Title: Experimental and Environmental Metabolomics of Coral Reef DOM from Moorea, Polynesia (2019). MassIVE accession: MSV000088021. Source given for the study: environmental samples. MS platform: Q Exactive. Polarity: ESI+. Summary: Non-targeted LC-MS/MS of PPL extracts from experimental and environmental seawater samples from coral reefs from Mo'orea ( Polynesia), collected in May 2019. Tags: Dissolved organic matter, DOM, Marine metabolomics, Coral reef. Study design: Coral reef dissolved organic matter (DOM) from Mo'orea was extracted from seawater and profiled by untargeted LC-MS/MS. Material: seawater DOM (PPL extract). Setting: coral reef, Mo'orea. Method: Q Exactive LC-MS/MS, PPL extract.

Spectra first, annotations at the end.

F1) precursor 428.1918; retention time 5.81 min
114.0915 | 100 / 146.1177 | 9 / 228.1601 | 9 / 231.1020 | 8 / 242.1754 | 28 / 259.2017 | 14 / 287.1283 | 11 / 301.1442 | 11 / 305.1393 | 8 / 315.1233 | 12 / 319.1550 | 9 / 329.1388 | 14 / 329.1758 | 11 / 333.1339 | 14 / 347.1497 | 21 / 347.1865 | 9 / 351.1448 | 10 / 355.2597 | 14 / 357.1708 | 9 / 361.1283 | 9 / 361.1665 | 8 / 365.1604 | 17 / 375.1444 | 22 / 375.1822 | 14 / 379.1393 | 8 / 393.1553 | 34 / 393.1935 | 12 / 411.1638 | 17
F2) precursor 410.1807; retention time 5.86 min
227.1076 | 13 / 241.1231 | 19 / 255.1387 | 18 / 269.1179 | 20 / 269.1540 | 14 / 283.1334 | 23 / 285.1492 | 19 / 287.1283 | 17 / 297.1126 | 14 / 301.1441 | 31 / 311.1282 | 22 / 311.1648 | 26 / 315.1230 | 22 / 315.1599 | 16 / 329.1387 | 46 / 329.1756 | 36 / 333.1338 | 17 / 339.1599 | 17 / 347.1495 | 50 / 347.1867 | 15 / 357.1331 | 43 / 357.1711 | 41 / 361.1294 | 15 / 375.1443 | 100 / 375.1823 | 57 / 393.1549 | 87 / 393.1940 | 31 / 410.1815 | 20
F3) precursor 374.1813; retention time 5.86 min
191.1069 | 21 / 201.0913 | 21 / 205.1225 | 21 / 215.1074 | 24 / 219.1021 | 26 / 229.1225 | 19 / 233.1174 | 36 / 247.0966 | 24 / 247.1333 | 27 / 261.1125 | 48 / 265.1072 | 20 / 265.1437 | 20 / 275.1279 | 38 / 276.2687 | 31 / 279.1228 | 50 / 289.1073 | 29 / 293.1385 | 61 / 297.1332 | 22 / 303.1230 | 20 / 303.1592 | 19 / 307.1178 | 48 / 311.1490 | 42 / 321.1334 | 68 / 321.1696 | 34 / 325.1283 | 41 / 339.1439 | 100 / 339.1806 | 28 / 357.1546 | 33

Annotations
F1 (428.1918): Ion formula C20H30NO9+; adduct and structure open.
Peak formulas, by exact mass: 228.1601 C12H22NO3+; 231.1020 C14H15O3+; 242.1754 C13H24NO3+; 287.1283 C17H19O4+; 301.1442 C18H21O4+; 305.1393 C17H21O5+; 315.1233 C18H19O5+; 319.1550 C18H23O5+; 329.1388 C19H21O5+ loss of CH9NO4; 333.1339 C18H21O6+ loss of C2H9NO3; 347.1497 C19H23O6+ loss of CH7NO3; 351.1448 C18H23O7+ loss of C2H7NO2; 361.1283 C19H21O7+ loss of CH9NO2; 365.1604 C19H25O7+ loss of CH5NO2; 375.1444 C20H23O7+ loss of 2 H2O + NH3; 379.1393 C19H23O8+ loss of CH7NO; 393.1553 C20H25O8+ loss of H2O + NH3
F2 (410.1807): Likely formula C20H24O8 ([M+NH4]+, ion C20H28NO8+).
Peak formulas, by exact mass: 227.1076 C15H15O2+; 241.1231 C16H17O2+; 255.1387 C17H19O2+; 269.1179 C17H17O3+; 269.1540 C18H21O2+; 283.1334 C18H19O3+; 285.1492 C18H21O3+; 287.1283 C17H19O4+; 297.1126 C18H17O4+; 301.1441 C18H21O4+; 311.1282 C19H19O4+ loss of CH9NO4; 315.1230 C18H19O5+ loss of C2H9NO3; 315.1599 C19H23O4+ loss of CH5NO4; 329.1387 C19H21O5+ loss of CH7NO3; 333.1338 C18H21O6+ loss of C2H7NO2; 347.1495 C19H23O6+ loss of CH5NO2; 357.1331 C20H21O6+ loss of 2 H2O + NH3; 361.1294 C19H21O7+ loss of CH7NO; 375.1443 C20H23O7+ loss of H2O + NH3; 393.1549 C20H25O8+ loss of NH3; 410.1815 C20H28NO8+ (precursor)
F3 (374.1813): Likely formula C17H24O8 ([M+NH4]+, ion C17H28NO8+).
Peak formulas, by exact mass: 191.1069 C12H15O2+; 201.0913 C13H13O2+; 205.1225 C13H17O2+; 215.1074 C14H15O2+; 229.1225 C15H17O2+; 233.1174 C14H17O3+; 247.0966 C14H15O4+; 247.1333 C15H19O3+; 261.1125 C15H17O4+; 265.1072 C14H17O5+; 265.1437 C15H21O4+; 275.1279 C16H19O4+ loss of CH9NO4; 279.1228 C15H19O5+ loss of C2H9NO3; 289.1073 C16H17O5+ loss of CH11NO3; 293.1385 C16H21O5+ loss of CH7NO3; 297.1332 C15H21O6+ loss of C2H7NO2; 303.1230 C17H19O5+ loss of H9NO3; 307.1178 C16H19O6+ loss of CH9NO2; 311.1490 C16H23O6+ loss of CH5NO2; 321.1334 C17H21O6+ loss of 2 H2O + NH3; 325.1283 C16H21O7+ loss of CH7NO; 339.1439 C17H23O7+ loss of H2O + NH3; 357.1546 C17H25O8+ loss of NH3
